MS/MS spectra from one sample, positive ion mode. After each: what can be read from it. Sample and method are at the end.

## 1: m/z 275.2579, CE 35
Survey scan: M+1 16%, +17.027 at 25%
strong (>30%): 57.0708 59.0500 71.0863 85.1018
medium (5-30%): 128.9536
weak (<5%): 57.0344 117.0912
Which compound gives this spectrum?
C16H35O3+; most likely C16H34O3 as [M+H]+. No structure assigned. (p = 0.99). It comes off at 1.3 min.
Fragment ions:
57.0344 C3H5O+
57.0708 C4H9+
59.0500 C3H7O+
71.0863 C5H11+
85.1018 C6H13+
117.0912 C6H13O2+
Candidates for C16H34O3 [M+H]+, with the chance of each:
1-(1-decoxypropan-2-yloxy)propan-2-ol, CCCCCCCCCCOCC(C)OCC(C)O, p=11%
CC(C)CCCC(C)CCOCC(C)OCC(C)O (in silico), p=8%
something else, p=81%

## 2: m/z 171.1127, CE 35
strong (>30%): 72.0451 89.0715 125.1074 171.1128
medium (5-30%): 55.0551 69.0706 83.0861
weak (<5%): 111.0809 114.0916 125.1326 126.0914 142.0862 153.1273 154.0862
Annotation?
Ion formula C8H15N2O2+; adduct and structure open. (p = 0.99). It comes off at 1.4 min.
Fragment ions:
55.0551 C4H7+
69.0706 C5H9+
72.0451 C3H6NO+ (loss of C5H9NO)
83.0861 C6H11+ (loss of C2H4N2O2)
89.0715 C3H9N2O+ (loss of C5H6O)
125.1074 C7H13N2+ (loss of CH2O2)
142.0862 C7H12NO2+ (loss of CH3N)
154.0862 C8H12NO2+ (loss of NH3)
171.1128 C8H15N2O2+ (precursor)

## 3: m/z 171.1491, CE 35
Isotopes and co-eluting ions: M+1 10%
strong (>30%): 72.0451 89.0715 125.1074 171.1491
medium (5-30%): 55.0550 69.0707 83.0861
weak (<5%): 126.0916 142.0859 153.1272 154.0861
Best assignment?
C9H19N2O+; most likely C9H18N2O as [M+H]+. No structure assigned. (p = 0.96). It comes off at 1.4 min.
Fragment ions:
55.0550 C4H7+
69.0707 C5H9+
72.0451 C3H6NO+ (loss of C6H13N)
83.0861 C6H11+ (loss of C3H8N2O)
89.0715 C3H9N2O+ (loss of C6H10)
125.1074 C7H13N2+ (loss of C2H6O)
126.0916 C7H12NO+ (loss of C2H7N)
171.1491 C9H19N2O+ (precursor)
Candidates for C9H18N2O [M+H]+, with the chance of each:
3-Cyclohexyl-1,1-dimethylurea, CN(C)C(=O)NC1CCCCC1, p=33%
something else, p=67%

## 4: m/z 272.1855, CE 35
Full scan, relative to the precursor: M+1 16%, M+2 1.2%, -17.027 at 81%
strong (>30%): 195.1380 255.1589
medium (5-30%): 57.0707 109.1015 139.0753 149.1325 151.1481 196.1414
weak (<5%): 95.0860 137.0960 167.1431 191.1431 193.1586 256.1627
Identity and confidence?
C14H26NO4+; most likely C14H22O4 as [M+NH4]+. No structure assigned. (p = 0.99). It comes off at 2.0 min.
Fragment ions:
57.0707 C4H9+
109.1015 C8H13+
137.0960 C9H13O+
139.0753 C8H11O2+
149.1325 C11H17+
151.1481 C11H19+
167.1431 C11H19O+
195.1380 C12H19O2+ (loss of C2H7NO2)
255.1589 C14H23O4+ (loss of NH3)
Candidates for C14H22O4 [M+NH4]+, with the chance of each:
CCC1(C(C)C)OC(=O)C(=C(C)OC(C)=O)C1C, p=17%
CC(C)(C)CC(C)(C)C1=CC(=O)OC1CC(=O)O, p=6%
CCC1(CC)OC(=O)C(=C(C)OC(C)=O)C1(C)C, p=5%
something else, p=72%

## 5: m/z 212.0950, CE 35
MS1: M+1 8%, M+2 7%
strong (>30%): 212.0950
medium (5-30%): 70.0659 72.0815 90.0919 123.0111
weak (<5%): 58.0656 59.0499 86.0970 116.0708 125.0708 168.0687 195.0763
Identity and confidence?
Ion formula C7H18NO4S+; adduct and structure open. Likely class: Organic sulfonic acids and derivatives. (p = 1.00). It comes off at 2.3 min.
Fragment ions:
58.0656 C3H8N+
59.0499 C3H7O+
70.0659 C4H8N+
72.0815 C4H10N+
86.0970 C5H12N+
90.0919 C4H12NO+
116.0708 C5H10NO2+ (loss of C2H8O2S)
123.0111 C3H7O3S+ (loss of C4H11NO)
168.0687 C5H14NO3S+ (loss of C2H4O)
212.0950 C7H18NO4S+ (precursor)
Candidates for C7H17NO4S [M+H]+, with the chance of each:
C[N+](C)(CCO)CCCS(=O)(=O)[O-], p=30%
something else, p=70%

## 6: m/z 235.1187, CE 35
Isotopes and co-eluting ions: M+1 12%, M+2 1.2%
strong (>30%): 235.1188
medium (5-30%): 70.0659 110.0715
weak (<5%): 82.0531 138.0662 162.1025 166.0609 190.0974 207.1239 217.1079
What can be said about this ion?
[M+H]+ of Cyclo(his-pro) (C11H14N4O2); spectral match. O=C1NC(Cc2cnc[nH]2)C(=O)N2CCCC12 Stereochemistry is not determined. Compound class: Carboxylic acids and derivatives. It comes off at 2.4 min.
Fragment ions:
70.0659 C4H8N+
110.0715 C5H8N3+
138.0662 C6H8N3O+ (loss of C5H7NO)
162.1025 C9H12N3+ (loss of C2H3NO2)
166.0609 C7H8N3O2+ (loss of C4H7N)
190.0974 C10H12N3O+ (loss of CH3NO)
207.1239 C10H15N4O+ (loss of CO)
235.1188 C11H15N4O2+ (precursor)

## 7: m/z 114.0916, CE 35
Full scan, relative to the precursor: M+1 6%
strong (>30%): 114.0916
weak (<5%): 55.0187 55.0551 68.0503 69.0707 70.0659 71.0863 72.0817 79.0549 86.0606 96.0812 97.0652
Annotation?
Ion formula C6H12NO+; adduct and structure open. (p = 1.00). It comes off at 2.5 min.
Fragment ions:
55.0187 C3H3O+ (loss of C3H9N)
55.0551 C4H7+ (loss of C2H5NO)
68.0503 C4H6N+ (loss of C2H6O)
69.0707 C5H9+ (loss of CH3NO)
70.0659 C4H8N+ (loss of C2H4O)
71.0863 C5H11+ (loss of HNCO)
72.0817 C4H10N+ (loss of C2H2O)
79.0549 C6H7+ (loss of H2O + NH3)
86.0606 C4H8NO+ (loss of C2H4)
96.0812 C6H10N+ (loss of H2O)
97.0652 C6H9O+ (loss of NH3)
114.0916 C6H12NO+ (precursor)

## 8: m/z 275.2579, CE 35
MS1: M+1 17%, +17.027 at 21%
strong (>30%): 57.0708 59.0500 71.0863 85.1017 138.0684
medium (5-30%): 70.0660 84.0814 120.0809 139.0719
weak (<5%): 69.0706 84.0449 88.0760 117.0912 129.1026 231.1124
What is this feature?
C16H35O3+; most likely C16H34O3 as [M+H]+. No structure assigned. (p = 0.97). It comes off at 2.5 min.
Fragment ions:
57.0708 C4H9+
59.0500 C3H7O+
71.0863 C5H11+
85.1017 C6H13+
117.0912 C6H13O2+
Candidates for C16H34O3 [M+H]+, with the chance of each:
1-(1-decoxypropan-2-yloxy)propan-2-ol, CCCCCCCCCCOCC(C)OCC(C)O, p=10%
2-(2-decoxypropoxy)propan-1-ol, CCCCCCCCCCOC(C)COC(C)CO, p=6%
something else, p=84%

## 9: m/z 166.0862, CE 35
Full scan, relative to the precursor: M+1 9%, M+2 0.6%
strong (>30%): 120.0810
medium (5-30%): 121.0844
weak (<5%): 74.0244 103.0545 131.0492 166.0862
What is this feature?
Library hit: Phenylalanine; C9H11NO2; [M+H]+; OC(=O)C(N)Cc1ccccc1. Stereochemistry is not determined. (Organic acids and derivatives > Carboxylic acids and derivatives). It comes off at 2.6 min.
Fragment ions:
103.0545 C8H7+ (loss of CH5NO2)
120.0810 C8H10N+ (loss of CH2O2)
131.0492 C9H7O+ (loss of H2O + NH3)
166.0862 C9H12NO2+ (precursor)

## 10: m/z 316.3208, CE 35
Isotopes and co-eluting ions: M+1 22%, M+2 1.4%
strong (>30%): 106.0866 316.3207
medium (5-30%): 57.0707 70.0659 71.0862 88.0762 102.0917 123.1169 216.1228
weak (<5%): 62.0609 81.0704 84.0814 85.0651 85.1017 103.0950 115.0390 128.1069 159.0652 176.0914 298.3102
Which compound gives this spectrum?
Ion formula C19H42NO2+; adduct and structure open. (p = 1.00). It comes off at 2.6 min.
Fragment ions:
57.0707 C4H9+
71.0862 C5H11+
81.0704 C6H9+
85.0651 C5H9O+
85.1017 C6H13+
123.1169 C9H15+
316.3207 C19H42NO2+ (precursor)

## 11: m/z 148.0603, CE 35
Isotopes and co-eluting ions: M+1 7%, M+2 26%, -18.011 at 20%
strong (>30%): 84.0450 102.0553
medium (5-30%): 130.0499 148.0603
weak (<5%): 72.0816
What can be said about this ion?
[M+H]+, C5H9NO4, NC(CCC(=O)O)C(=O)O, glutamic acid [level 2]. (Carboxylic acids and derivatives). It comes off at 2.6 min.
Fragment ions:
84.0450 C4H6NO+ (loss of CH2O2 + H2O)
102.0553 C4H8NO2+ (loss of CH2O2)
130.0499 C5H8NO3+ (loss of H2O)
148.0603 C5H10NO4+ (precursor)

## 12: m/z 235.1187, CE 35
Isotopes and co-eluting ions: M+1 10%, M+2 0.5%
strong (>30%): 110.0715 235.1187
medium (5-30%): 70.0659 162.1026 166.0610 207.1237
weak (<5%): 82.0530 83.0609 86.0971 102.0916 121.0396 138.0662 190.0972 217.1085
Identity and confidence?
[M+H]+ of Cyclo(his-pro) (C11H14N4O2); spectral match. O=C1NC(Cc2cnc[nH]2)C(=O)N2CCCC12. (Organic acids and derivatives > Carboxylic acids and derivatives). It comes off at 3.1 min.
Fragment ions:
70.0659 C4H8N+
110.0715 C5H8N3+
138.0662 C6H8N3O+ (loss of C5H7NO)
162.1026 C9H12N3+ (loss of C2H3NO2)
166.0610 C7H8N3O2+ (loss of C4H7N)
190.0972 C10H12N3O+ (loss of CH3NO)
207.1237 C10H15N4O+ (loss of CO)
217.1085 C11H13N4O+ (loss of H2O)
235.1187 C11H15N4O2+ (precursor)

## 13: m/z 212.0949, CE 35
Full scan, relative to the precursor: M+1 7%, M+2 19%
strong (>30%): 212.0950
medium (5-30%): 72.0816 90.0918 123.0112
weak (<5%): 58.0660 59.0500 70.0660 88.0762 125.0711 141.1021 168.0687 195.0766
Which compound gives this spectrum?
Ion formula C7H18NO4S+; adduct and structure open. Likely class: Organic sulfonic acids and derivatives. (p = 1.00). It comes off at 3.5 min.
Fragment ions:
58.0660 C3H8N+
59.0500 C3H7O+
70.0660 C4H8N+
72.0816 C4H10N+
88.0762 C4H10NO+
90.0918 C4H12NO+
123.0112 C3H7O3S+ (loss of C4H11NO)
168.0687 C5H14NO3S+ (loss of C2H4O)
212.0950 C7H18NO4S+ (precursor)
Candidates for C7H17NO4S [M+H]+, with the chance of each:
C[N+](C)(CCO)CCCS(=O)(=O)[O-], p=30%
something else, p=70%

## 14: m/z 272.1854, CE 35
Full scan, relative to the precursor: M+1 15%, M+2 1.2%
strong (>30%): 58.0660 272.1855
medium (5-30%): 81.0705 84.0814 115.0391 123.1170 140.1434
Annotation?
C14H26NO4+; most likely C14H25NO4 as [M+H]+. No structure assigned. Likely class: Fatty Acyls. (p = 0.98). It comes off at 3.9 min.
Fragment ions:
58.0660 C3H8N+
81.0705 C6H9+
84.0814 C5H10N+
115.0391 C5H7O3+
123.1170 C9H15+
140.1434 C9H18N+
272.1855 C14H26NO4+ (precursor)
Candidates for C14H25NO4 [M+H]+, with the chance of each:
COC(=O)CCC(=O)OC1CC(C)(C)NC(C)(C)C1, p=25%
CC1(C)CC(OC(=O)CCCC(=O)O)CC(C)(C)N1, p=23%
CC(CC(=O)OC1CC(C)(C)NC(C)(C)C1)C(=O)O, p=4%
something else, p=48%

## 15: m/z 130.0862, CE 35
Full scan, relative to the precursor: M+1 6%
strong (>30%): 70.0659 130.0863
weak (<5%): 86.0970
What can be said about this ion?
Ion formula C6H12NO2+; adduct and structure open. (p = 1.00). It comes off at 4.0 min.
Fragment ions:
70.0659 C4H8N+ (loss of C2H4O2)
86.0970 C5H12N+ (loss of CO2)
130.0863 C6H12NO2+ (precursor)
Candidates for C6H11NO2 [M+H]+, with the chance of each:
O=C(O)CC1CCCN1, p=11%
something else, p=89%

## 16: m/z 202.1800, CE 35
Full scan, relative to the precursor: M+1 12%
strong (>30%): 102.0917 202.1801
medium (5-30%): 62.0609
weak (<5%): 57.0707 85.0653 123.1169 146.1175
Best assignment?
[M+H]+, C11H23NO2, CC1(C)CC(O)CC(C)(C)N1CCO, 4-Hydroxy-1-(2-hydroxyethyl)-2,2,6,6-tetramethylpiperidine [level 2] A positional isomer or stereoisomer could give the same spectrum. It comes off at 4.0 min.
Fragment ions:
62.0609 C2H8NO+
85.0653 C5H9O+
102.0917 C5H12NO+
123.1169 C9H15+ (loss of C2H9NO2)
146.1175 C7H16NO2+ (loss of C4H8)
202.1801 C11H24NO2+ (precursor)

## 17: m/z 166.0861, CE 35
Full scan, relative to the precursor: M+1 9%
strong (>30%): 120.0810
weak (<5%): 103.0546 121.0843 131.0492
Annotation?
Level 2: Phenylalanine | C9H11NO2 | [M+H]+ | c1(CC(N)C(=O)O)ccccc1 Regioisomers cannot be ruled out by MS2. Compound class: Organic acids and derivatives / Carboxylic acids and derivatives. It comes off at 4.1 min.
Fragment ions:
103.0546 C8H7+ (loss of CH5NO2)
120.0810 C8H10N+ (loss of CH2O2)
131.0492 C9H7O+ (loss of H2O + NH3)

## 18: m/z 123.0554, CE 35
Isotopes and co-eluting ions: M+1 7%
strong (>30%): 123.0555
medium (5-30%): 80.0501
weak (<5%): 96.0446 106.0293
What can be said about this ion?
Best structure, with high confidence: Nicotinamide, NC(=O)c1cccnc1 (C6H6N2O, [M+H]+). Likely class: Pyridines and derivatives. (p = 0.91). It comes off at 4.1 min.
Fragment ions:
80.0501 C5H6N+ (loss of HNCO)
96.0446 C5H6NO+ (loss of HCN)
106.0293 C6H4NO+ (loss of NH3)
123.0555 C6H7N2O+ (precursor)
Candidates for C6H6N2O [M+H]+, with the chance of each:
Nicotinamide, NC(=O)c1cccnc1, p=91%
something else, p=9%

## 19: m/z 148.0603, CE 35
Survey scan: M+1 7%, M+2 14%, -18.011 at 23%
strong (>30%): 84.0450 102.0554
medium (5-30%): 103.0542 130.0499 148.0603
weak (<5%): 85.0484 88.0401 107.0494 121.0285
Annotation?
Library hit: glutamic acid; C5H9NO4; [M+H]+; NC(CCC(=O)O)C(=O)O. Compound class: Organic acids and derivatives > Carboxylic acids and derivatives. It comes off at 4.1 min.
Fragment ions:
84.0450 C4H6NO+ (loss of CH2O2 + H2O)
102.0554 C4H8NO2+ (loss of CH2O2)
130.0499 C5H8NO3+ (loss of H2O)
148.0603 C5H10NO4+ (precursor)

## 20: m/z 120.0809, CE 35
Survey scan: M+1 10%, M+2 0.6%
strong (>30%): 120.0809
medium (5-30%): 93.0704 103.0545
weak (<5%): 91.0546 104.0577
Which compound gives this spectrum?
Ion formula C8H10N+; adduct and structure open. (p = 1.00). It comes off at 4.2 min.
Fragment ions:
91.0546 C7H7+ (loss of CH3N)
93.0704 C7H9+ (loss of HCN)
103.0545 C8H7+ (loss of NH3)
120.0809 C8H10N+ (precursor)

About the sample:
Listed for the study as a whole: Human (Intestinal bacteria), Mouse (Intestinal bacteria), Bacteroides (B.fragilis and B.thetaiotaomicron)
MS platform: Thermo Q-Exactive HF
Treatment: 13C-labelled inulin tracer
Time: 24 h
Method: HILIC-HRMS
Material: microbial cells
Sample metadata: sample source: Human feces
Data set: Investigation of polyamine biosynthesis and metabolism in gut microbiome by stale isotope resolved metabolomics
